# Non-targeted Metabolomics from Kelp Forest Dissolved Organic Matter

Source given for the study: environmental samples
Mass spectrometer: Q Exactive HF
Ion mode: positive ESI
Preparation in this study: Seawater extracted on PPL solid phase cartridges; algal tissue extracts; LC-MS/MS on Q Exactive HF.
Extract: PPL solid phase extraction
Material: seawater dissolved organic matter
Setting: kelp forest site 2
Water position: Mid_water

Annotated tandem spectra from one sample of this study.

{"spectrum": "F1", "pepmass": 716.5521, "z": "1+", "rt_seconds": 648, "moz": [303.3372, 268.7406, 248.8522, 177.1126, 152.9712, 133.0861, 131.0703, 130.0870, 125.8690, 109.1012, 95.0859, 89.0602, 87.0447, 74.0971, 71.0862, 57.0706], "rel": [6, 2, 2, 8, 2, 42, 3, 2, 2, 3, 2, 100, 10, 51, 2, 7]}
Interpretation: Ion formula C36H78NO12+; adduct and structure open. Confidence 0.96.
Peak formulas, by exact mass: 177.1126 C8H17O4+; 133.0861 C6H13O3+; 89.0602 C4H9O2+; 87.0447 C4H7O2+; 57.0706 C4H9+

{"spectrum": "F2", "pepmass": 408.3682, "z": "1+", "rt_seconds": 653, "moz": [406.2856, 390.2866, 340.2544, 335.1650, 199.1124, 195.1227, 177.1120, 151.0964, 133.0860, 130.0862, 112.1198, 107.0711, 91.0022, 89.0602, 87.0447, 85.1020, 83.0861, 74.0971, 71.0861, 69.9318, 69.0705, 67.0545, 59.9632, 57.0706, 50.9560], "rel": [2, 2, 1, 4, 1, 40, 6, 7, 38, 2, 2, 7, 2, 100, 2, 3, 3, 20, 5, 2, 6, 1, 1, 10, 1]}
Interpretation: Ion formula C22H50NO5+; adduct and structure open. Confidence 0.99.
Peak formulas, by exact mass: 195.1227 C8H19O5+; 151.0964 C6H15O4+; 107.0711 C4H11O3+; 71.0861 C5H11+; 69.0705 C5H9+; 57.0706 C4H9+

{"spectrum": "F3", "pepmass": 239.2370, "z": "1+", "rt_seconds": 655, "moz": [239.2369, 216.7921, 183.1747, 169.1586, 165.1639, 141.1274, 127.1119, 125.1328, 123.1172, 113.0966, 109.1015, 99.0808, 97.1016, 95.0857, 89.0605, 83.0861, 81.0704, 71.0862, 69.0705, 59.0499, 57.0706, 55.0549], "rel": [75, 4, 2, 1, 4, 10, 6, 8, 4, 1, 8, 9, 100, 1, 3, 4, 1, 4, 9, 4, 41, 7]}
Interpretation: Ion formula C16H31O+; adduct and structure open. Confidence 0.99.
Peak formulas, by exact mass: 239.2369 C16H31O+ precursor; 141.1274 C9H17O+ (C7H14 lost); 127.1119 C8H15O+; 125.1328 C9H17+; 123.1172 C9H15+; 109.1015 C8H13+; 99.0808 C6H11O+; 97.1016 C7H13+; 71.0862 C5H11+; 69.0705 C5H9+; 57.0706 C4H9+; 55.0549 C4H7+

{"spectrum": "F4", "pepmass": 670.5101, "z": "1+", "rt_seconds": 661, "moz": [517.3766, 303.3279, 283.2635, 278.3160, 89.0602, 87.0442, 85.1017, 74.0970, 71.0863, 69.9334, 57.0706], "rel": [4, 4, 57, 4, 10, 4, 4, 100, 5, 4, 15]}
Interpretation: Ion formula C34H72NO11+; adduct and structure open. Confidence 0.91.
Peak formulas, by exact mass: 283.2635 C18H35O2+; 89.0602 C4H9O2+; 87.0442 C4H7O2+; 71.0863 C5H11+; 57.0706 C4H9+

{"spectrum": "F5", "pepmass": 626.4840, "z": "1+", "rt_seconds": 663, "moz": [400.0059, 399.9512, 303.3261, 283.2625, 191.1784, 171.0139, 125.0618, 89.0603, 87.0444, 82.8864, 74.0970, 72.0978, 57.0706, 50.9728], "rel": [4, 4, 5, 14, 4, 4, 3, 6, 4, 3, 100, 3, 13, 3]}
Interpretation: Ion formula C32H68NO10+; adduct and structure open. Confidence 0.98.
Peak formulas, by exact mass: 171.0139 C3H7O8+; 89.0603 C4H9O2+; 57.0706 C4H9+

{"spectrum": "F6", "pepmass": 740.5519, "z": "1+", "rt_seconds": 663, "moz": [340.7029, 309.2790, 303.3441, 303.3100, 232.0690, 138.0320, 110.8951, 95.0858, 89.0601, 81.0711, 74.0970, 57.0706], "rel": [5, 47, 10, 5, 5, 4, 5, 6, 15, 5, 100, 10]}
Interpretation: Ion formula C38H78NO12+; adduct and structure open. Confidence 0.99.
Peak formulas, by exact mass: 309.2790 C20H37O2+; 95.0858 C7H11+; 89.0601 C4H9O2+; 81.0711 C6H9+; 57.0706 C4H9+

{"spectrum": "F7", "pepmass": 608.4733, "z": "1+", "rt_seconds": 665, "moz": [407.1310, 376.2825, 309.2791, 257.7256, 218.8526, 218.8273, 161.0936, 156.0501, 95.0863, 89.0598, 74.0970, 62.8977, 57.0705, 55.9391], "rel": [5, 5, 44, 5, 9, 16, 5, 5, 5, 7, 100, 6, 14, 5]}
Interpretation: Ion formula C32H66NO9+; adduct and structure open. Another ion of the same compound would help confirm this. Confidence 0.93.
Peak formulas, by exact mass: 309.2791 C20H37O2+; 156.0501 C3H10NO6+; 95.0863 C7H11+; 74.0970 C4H12N+; 57.0705 C4H9+

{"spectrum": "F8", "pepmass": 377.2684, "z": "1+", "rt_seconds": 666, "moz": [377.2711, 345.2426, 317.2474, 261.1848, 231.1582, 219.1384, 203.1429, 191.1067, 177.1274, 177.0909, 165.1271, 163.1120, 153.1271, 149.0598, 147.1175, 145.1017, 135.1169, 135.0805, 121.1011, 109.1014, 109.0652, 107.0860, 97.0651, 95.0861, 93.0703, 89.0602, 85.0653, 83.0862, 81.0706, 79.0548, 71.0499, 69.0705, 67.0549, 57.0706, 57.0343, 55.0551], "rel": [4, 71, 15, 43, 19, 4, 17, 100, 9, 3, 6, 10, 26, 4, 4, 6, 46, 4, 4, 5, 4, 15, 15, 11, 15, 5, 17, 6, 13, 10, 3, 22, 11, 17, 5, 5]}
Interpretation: Ion C23H37O4+, likely [M+H]+ of C23H36O4; structure open. Confidence 0.94.
Peak formulas, by exact mass: 377.2711 C23H37O4+ precursor; 345.2426 C22H33O3+ (CH4O lost); 261.1848 C17H25O2+; 219.1384 C14H19O2+; 203.1429 C14H19O+; 191.1067 C12H15O2+; 177.1274 C12H17O+; 165.1271 C11H17O+; 163.1120 C11H15O+; 153.1271 C10H17O+; 147.1175 C11H15+; 145.1017 C11H13+; 135.1169 C10H15+; 109.1014 C8H13+; 109.0652 C7H9O+; 107.0860 C8H11+; 97.0651 C6H9O+; 95.0861 C7H11+; 93.0703 C7H9+; 85.0653 C5H9O+; 83.0862 C6H11+; 81.0706 C6H9+; 79.0548 C6H7+; 69.0705 C5H9+; 67.0549 C5H7+; 57.0706 C4H9+; 57.0343 C3H5O+; 55.0551 C4H7+

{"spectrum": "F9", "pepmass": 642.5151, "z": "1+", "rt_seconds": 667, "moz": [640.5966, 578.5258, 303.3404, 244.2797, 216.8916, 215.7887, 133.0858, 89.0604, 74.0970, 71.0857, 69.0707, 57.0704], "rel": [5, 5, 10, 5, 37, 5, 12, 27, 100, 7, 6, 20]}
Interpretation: Ion formula C33H72NO10+; adduct and structure open. Confidence 0.99.
Peak formulas, by exact mass: 133.0858 C6H13O3+; 89.0604 C4H9O2+; 71.0857 C5H11+; 69.0707 C5H9+; 57.0704 C4H9+

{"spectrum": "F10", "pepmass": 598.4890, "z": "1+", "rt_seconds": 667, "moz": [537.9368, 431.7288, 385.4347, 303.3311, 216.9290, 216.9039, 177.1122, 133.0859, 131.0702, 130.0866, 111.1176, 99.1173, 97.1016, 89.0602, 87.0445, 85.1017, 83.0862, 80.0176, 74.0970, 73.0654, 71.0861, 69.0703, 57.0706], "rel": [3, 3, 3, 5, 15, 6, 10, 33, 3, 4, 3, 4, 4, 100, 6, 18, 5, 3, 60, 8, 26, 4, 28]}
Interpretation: Ion formula C31H68NO9+; adduct and structure open. Likely class: Organooxygen compounds. Confidence 1.00.
Peak formulas, by exact mass: 87.0445 C4H7O2+; 85.1017 C6H13+; 83.0862 C6H11+; 73.0654 C4H9O+; 71.0861 C5H11+; 57.0706 C4H9+

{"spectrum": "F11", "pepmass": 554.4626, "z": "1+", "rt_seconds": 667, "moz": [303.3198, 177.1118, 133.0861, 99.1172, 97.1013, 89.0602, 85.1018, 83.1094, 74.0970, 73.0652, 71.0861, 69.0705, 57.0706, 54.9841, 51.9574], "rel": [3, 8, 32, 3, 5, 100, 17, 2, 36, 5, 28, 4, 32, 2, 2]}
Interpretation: Ion formula C29H64NO8+; adduct and structure open. Likely class: Organooxygen compounds. Confidence 1.00.
Peak formulas, by exact mass: 97.1013 C7H13+; 85.1018 C6H13+; 73.0652 C4H9O+; 71.0861 C5H11+; 69.0705 C5H9+; 57.0706 C4H9+

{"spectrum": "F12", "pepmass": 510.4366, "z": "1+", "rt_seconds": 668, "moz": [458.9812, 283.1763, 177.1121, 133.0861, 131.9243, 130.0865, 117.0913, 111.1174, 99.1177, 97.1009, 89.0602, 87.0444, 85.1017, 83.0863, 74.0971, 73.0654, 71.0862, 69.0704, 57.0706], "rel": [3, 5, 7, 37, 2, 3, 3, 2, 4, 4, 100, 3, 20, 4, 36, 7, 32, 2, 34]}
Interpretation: Ion formula C27H60NO7+; adduct and structure open. Confidence 0.99.
Peak formulas, by exact mass: 283.1763 C12H27O7+; 85.1017 C6H13+; 73.0654 C4H9O+; 71.0862 C5H11+; 57.0706 C4H9+

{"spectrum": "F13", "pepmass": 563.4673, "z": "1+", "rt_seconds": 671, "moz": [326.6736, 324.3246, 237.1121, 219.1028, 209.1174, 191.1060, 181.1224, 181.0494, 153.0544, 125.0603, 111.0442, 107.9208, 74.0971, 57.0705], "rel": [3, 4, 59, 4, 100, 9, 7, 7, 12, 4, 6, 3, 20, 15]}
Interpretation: Ion C35H63O5+, likely [M+H]+ of C35H62O5; structure open. Confidence 0.94.
Peak formulas, by exact mass: 237.1121 C13H17O4+; 219.1028 C13H15O3+; 209.1174 C12H17O3+; 181.1224 C11H17O2+; 181.0494 C9H9O4+; 153.0544 C8H9O3+; 111.0442 C6H7O2+; 57.0705 C4H9+

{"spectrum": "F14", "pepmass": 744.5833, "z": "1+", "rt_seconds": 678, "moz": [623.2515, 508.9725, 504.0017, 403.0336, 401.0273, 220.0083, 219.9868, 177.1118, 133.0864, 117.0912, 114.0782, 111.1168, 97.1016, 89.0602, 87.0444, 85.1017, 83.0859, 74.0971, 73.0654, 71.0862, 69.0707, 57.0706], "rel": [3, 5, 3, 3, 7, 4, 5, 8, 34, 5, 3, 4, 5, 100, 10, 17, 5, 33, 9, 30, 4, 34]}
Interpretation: Ion formula C38H82NO12+; adduct and structure open. Confidence 0.92.
Peak formulas, by exact mass: 177.1118 C8H17O4+; 133.0864 C6H13O3+; 117.0912 C6H13O2+; 97.1016 C7H13+; 89.0602 C4H9O2+; 87.0444 C4H7O2+; 85.1017 C6H13+; 83.0859 C6H11+; 73.0654 C4H9O+; 71.0862 C5H11+; 69.0707 C5H9+; 57.0706 C4H9+

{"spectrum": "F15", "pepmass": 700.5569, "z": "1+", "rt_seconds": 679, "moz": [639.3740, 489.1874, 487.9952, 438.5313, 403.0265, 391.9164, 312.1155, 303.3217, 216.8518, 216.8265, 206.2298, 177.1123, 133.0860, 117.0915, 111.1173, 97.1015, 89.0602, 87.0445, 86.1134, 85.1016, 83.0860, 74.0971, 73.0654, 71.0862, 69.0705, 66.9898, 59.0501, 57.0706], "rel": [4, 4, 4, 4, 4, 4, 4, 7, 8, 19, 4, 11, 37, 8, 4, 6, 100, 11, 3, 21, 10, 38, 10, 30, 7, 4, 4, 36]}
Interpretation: Ion formula C36H78NO11+; adduct and structure open. Confidence 0.99.
Peak formulas, by exact mass: 177.1123 C8H17O4+; 133.0860 C6H13O3+; 117.0915 C6H13O2+; 111.1173 C8H15+; 97.1015 C7H13+; 89.0602 C4H9O2+; 87.0445 C4H7O2+; 85.1016 C6H13+; 83.0860 C6H11+; 73.0654 C4H9O+; 71.0862 C5H11+; 69.0705 C5H9+; 59.0501 C3H7O+; 57.0706 C4H9+

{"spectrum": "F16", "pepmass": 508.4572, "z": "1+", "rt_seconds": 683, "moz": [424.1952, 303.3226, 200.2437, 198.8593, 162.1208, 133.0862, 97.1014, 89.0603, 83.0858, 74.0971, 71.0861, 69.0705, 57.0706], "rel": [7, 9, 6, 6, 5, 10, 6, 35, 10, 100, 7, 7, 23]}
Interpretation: Ion formula C28H62NO6+; adduct and structure open. Confidence 0.97.
Peak formulas, by exact mass: 97.1014 C7H13+; 83.0858 C6H11+; 71.0861 C5H11+; 69.0705 C5H9+; 57.0706 C4H9+

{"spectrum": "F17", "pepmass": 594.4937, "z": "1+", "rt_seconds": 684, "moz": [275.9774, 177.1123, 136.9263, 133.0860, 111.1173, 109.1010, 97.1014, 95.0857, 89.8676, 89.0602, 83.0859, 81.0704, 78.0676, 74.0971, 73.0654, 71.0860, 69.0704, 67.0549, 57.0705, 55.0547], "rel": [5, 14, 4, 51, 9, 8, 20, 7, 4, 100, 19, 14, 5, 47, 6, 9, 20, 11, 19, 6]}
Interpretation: Ion formula C32H68NO8+; adduct and structure open. Likely class: Organooxygen compounds. Confidence 0.91.
Peak formulas, by exact mass: 111.1173 C8H15+; 109.1010 C8H13+; 97.1014 C7H13+; 95.0857 C7H11+; 83.0859 C6H11+; 81.0704 C6H9+; 73.0654 C4H9O+; 71.0860 C5H11+; 69.0704 C5H9+; 67.0549 C5H7+; 57.0705 C4H9+; 55.0547 C4H7+

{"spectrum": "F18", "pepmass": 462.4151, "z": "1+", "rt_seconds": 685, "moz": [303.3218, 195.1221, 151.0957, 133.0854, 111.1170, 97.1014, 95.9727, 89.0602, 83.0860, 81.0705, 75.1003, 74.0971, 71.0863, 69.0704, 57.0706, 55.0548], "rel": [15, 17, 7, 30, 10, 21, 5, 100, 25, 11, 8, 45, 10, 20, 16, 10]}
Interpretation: Ion formula C26H56NO5+; adduct and structure open. Confidence 0.95.
Peak formulas, by exact mass: 111.1170 C8H15+; 97.1014 C7H13+; 83.0860 C6H11+; 81.0705 C6H9+; 71.0863 C5H11+; 69.0704 C5H9+; 57.0706 C4H9+; 55.0548 C4H7+
